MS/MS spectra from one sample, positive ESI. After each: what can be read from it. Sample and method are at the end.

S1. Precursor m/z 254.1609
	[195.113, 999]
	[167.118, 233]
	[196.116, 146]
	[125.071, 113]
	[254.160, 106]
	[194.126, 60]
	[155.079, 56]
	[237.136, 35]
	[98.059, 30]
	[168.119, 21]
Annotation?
C11H20N5O2+; most likely C11H19N5O2 as [M+H]+. No structure assigned. Likely class: Carboxylic acids and derivatives. Elutes at 5.4 min.
Candidates for C11H19N5O2 [M+H]+, with the chance of each: Verpacamide A, NC(N)=NCCCC1NC(=O)C2CCCN2C1=O (0.35); not listed (0.65)
Assigned peaks: m/z 254.160 C11H20N5O2+ (precursor); m/z 195.113 C10H15N2O2+; m/z 167.118 C9H15N2O+; m/z 125.071 C6H9N2O+

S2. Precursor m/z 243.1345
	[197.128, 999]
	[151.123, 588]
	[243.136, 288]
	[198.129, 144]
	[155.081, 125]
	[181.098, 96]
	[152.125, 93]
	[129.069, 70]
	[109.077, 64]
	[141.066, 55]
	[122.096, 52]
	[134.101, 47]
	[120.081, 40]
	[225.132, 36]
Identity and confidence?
C11H19N2O4+; most likely C11H18N2O4 as [M+H]+. No structure assigned. Likely class: Carboxylic acids and derivatives. Elutes at 8.9 min.
Candidates for C11H18N2O4 [M+H]+, with the chance of each: CC(C)CC(NC(CCC#N)C(=O)O)C(=O)O (in silico) (0.11); CC(C)CC(NC1=NC(C(=O)O)CC1)C(=O)O (in silico) (0.03); not listed (0.86)
Assigned peaks: m/z 243.136 C11H19N2O4+ (precursor); m/z 197.128 C10H17N2O2+; m/z 181.098 C9H13N2O2+; m/z 155.081 C7H11N2O2+; m/z 151.123 C9H15N2+; m/z 141.066 C6H9N2O2+; m/z 129.069 C10H9+; m/z 122.096 C8H12N+; m/z 120.081 C8H10N+; m/z 109.077 C6H9N2+

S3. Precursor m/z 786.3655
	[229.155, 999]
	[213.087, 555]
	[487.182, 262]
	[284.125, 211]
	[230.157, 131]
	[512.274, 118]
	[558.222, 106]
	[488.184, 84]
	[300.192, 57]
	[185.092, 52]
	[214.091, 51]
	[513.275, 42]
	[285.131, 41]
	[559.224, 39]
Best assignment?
No confident match or formula. Elutes at 9.7 min.

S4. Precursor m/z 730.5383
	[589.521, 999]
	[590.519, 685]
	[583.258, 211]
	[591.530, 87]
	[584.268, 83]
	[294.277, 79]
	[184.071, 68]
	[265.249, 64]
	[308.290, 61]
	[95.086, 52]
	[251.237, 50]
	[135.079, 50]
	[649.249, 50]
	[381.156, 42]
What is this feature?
Composition C40H77NO8P+; not identified further. Likely class: Glycerophospholipids. Elutes at 10.9 min.
Assigned peaks: m/z 589.521 C38H69O4+; m/z 294.277 C19H36NO+; m/z 251.237 C17H31O+; m/z 184.071 C5H15NO4P+; m/z 135.079 C9H11O+; m/z 95.086 C7H11+

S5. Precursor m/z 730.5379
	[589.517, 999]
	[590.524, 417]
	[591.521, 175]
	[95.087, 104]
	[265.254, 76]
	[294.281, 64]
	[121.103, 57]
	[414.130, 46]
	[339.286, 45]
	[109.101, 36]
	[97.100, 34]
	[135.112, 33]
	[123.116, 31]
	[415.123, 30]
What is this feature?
Level 3: PE 35:2 | C40H76NO8P | [M+H]+. Elutes at 11.3 min.
Assigned peaks: m/z 590.524 C34H73NO4P+; m/z 589.517 C38H69O4+; m/z 339.286 C21H39O3+; m/z 294.281 C19H36NO+; m/z 265.254 C18H33O+; m/z 95.087 C7H11+

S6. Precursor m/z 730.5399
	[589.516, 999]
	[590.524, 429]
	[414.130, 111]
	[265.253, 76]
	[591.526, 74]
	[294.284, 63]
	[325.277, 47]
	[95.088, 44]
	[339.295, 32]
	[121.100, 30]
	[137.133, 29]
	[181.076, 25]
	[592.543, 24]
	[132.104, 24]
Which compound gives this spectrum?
Lipid: PE 35:2 (C40H76NO8P, [M+H]+). Elutes at 11.5 min.
Assigned peaks: m/z 590.524 C34H73NO4P+; m/z 589.516 C38H69O4+; m/z 265.253 C18H33O+

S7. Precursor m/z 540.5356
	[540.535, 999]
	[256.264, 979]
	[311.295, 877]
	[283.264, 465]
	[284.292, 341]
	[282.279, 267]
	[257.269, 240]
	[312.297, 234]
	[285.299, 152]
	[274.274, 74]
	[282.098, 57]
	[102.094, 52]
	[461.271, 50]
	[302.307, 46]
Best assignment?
Composition C34H70NO3+; not identified further. Elutes at 11.6 min.
Assigned peaks: m/z 540.535 C34H70NO3+ (precursor); m/z 311.295 C20H39O2+; m/z 302.307 C18H40NO2+; m/z 284.292 C18H38NO+; m/z 283.264 C18H35O2+; m/z 282.279 C18H36NO+; m/z 274.274 C16H36NO2+; m/z 256.264 C16H34NO+

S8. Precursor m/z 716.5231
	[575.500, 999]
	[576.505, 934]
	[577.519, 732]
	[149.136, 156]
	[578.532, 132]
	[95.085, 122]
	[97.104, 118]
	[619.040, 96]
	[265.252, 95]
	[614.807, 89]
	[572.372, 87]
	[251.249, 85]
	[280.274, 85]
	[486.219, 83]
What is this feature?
[M+H]+ of PE 34:2, C39H74NO8P (rule-based lipid annotation). Sum composition; the individual chains are not resolved. Elutes at 14.4 min.
Assigned peaks: m/z 577.519 C37H69O4+; m/z 575.500 C37H67O4+; m/z 572.372 C30H55NO7P+; m/z 265.252 C18H33O+; m/z 95.085 C7H11+

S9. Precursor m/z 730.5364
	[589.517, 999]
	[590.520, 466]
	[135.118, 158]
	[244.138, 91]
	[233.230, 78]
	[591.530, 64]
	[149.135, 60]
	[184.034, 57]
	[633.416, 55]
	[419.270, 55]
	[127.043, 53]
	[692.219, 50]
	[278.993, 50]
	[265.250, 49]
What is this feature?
Lipid: PE 35:2 (C40H76NO8P, [M+H]+). Sum composition; the individual chains are not resolved. Elutes at 18.9 min.
Assigned peaks: m/z 589.517 C38H69O4+; m/z 265.250 C18H33O+; m/z 135.118 C10H15+

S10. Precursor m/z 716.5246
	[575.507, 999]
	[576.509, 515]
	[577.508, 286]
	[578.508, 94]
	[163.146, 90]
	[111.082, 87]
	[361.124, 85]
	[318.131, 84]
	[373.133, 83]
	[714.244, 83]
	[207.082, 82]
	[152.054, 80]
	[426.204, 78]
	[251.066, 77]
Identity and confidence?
phosphatidylethanolamine; PE 34:2; C39H74NO8P; [M+H]+. Elutes at 18.9 min.
Assigned peaks: m/z 576.509 C33H71NO4P+; m/z 575.507 C37H67O4+; m/z 251.066 C9H16O6P+; m/z 207.082 C15H11O+; m/z 152.054 C4H10NO5+; m/z 111.082 C7H11O+

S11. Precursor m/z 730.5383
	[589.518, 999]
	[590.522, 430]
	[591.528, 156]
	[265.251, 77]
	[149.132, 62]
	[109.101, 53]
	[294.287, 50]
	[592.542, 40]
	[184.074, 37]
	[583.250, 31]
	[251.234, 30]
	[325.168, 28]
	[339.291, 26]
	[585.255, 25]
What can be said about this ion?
phosphatidylethanolamine; PE 35:2; C40H76NO8P; [M+H]+. Only the total of carbons and double bonds is known. Elutes at 19.0 min.
Assigned peaks: m/z 589.518 C38H69O4+; m/z 265.251 C18H33O+; m/z 149.132 C11H17+; m/z 109.101 C8H13+

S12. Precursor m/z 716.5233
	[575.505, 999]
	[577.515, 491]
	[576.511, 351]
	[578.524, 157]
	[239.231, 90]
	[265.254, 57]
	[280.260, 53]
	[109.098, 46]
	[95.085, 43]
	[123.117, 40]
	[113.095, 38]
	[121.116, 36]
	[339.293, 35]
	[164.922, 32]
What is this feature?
phosphatidylethanolamine; PE 34:2; C39H74NO8P; [M+H]+. Sum composition; the individual chains are not resolved. Elutes at 19.2 min.
Assigned peaks: m/z 575.505 C37H67O4+; m/z 265.254 C18H33O+; m/z 95.085 C7H11+

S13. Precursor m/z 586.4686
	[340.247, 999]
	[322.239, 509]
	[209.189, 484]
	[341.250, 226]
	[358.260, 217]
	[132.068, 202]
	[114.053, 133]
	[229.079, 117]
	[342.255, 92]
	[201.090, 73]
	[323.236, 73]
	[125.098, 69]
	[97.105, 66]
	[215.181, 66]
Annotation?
C33H64NO7+; most likely C33H63NO7 as [M+H]+. No structure assigned. Elutes at 19.5 min.
Assigned peaks: m/z 358.260 C19H36NO5+; m/z 340.247 C19H34NO4+; m/z 322.239 C19H32NO3+; m/z 215.181 C16H23+; m/z 209.189 C14H25O+; m/z 201.090 C13H13O2+; m/z 114.053 C5H8NO2+

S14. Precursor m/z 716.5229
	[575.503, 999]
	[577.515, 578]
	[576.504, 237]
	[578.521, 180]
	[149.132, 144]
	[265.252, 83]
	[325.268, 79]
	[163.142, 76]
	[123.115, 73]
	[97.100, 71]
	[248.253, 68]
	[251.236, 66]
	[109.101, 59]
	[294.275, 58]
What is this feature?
PE 34:2, C39H74NO8P, [M+H]+; phosphatidylethanolamine by its class-specific fragments. Only the total of carbons and double bonds is known. Elutes at 19.7 min.
Assigned peaks: m/z 575.503 C37H67O4+; m/z 265.252 C18H33O+; m/z 251.236 C17H31O+; m/z 149.132 C11H17+; m/z 123.115 C9H15+; m/z 109.101 C8H13+; m/z 97.100 C7H13+

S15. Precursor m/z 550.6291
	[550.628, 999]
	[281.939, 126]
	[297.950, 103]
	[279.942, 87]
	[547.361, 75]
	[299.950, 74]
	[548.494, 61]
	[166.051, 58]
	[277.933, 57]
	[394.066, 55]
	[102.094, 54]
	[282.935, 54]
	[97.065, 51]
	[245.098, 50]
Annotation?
No confident match or formula. Elutes at 19.9 min.

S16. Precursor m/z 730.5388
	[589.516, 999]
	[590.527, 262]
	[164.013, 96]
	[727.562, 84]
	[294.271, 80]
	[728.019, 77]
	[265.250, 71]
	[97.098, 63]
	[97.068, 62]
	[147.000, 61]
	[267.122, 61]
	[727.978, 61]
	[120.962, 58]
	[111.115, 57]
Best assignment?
[M+H]+ of PE 35:2, C40H76NO8P (rule-based lipid annotation). Only the total of carbons and double bonds is known. Elutes at 20.1 min.
Assigned peaks: m/z 590.527 C34H73NO4P+; m/z 589.516 C38H69O4+; m/z 267.122 C14H19O5+; m/z 265.250 C18H33O+

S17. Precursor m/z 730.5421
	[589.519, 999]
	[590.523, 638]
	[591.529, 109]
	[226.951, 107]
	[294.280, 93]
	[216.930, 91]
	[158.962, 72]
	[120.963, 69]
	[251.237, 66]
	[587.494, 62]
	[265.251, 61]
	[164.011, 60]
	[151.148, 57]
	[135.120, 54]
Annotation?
phosphatidylethanolamine; PE 35:2; C40H76NO8P; [M+H]+. Elutes at 20.5 min.
Assigned peaks: m/z 590.523 C34H73NO4P+; m/z 589.519 C38H69O4+; m/z 294.280 C19H36NO+; m/z 265.251 C18H33O+; m/z 251.237 C17H31O+; m/z 164.011 C4H7NO4P+; m/z 151.148 C11H19+

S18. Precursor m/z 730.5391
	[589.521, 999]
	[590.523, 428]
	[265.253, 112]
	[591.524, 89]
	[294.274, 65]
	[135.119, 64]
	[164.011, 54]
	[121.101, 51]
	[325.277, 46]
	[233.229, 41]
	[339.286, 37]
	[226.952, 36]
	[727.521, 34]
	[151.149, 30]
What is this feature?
Fragments are those of a phosphatidylethanolamine. Mass fits PE 35:2, C40H76NO8P, as [M+H]+. Only the total of carbons and double bonds is known. Elutes at 20.5 min.
Assigned peaks: m/z 589.521 C38H69O4+; m/z 265.253 C18H33O+; m/z 233.229 C17H29+; m/z 164.011 C4H7NO4P+; m/z 121.101 C9H13+

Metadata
Source given for the study: Colostethus panamansis
Acquired on: maXis
Sample metadata: extract: ethyl acetate; setting: dorsal skin; medium: R2A broth
Title: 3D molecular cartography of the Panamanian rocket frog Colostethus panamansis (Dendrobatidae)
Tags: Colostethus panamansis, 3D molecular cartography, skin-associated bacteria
